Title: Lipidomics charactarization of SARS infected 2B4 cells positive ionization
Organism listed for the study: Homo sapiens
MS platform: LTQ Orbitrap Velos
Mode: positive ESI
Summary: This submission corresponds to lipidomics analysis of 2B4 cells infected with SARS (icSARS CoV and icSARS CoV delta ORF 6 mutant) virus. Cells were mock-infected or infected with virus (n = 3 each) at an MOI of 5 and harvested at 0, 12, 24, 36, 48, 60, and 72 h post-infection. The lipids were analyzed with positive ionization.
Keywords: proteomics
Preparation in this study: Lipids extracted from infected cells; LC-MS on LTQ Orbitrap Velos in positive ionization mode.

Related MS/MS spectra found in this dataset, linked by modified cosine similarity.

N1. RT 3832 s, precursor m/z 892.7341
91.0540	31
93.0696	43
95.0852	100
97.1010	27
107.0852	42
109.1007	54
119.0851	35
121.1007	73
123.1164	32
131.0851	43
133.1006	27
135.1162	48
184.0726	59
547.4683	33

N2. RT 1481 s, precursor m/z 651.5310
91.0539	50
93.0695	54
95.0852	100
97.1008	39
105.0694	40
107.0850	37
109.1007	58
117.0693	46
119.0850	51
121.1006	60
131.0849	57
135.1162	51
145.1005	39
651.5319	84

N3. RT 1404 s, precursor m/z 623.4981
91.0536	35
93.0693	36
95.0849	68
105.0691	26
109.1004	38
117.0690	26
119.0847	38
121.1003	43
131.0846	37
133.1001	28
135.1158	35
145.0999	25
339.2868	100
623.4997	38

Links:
N2 - N3: 28.0329 (+C2H4)
N1 - N2: 241.2031 (+C14H27NO2)

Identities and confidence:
N3: C41H67O4+; most likely C41H68O5 as [M+H-H2O]+. No structure assigned. Likely class: Glycerolipids.
N2: Fragments: 131.0849 C10H11+, 121.1006 C9H13+, 109.1007 C8H13+, 95.0852 C7H11+. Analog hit: DG 36:6 | [M+H-H2O]+ | delta +56.0626 | +C4H8. (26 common, 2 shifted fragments) Ion formula C43H71O4+. The link is tentative.
N1: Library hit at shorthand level: TG 54:8 | C57H94O6 | [M+NH4]+.
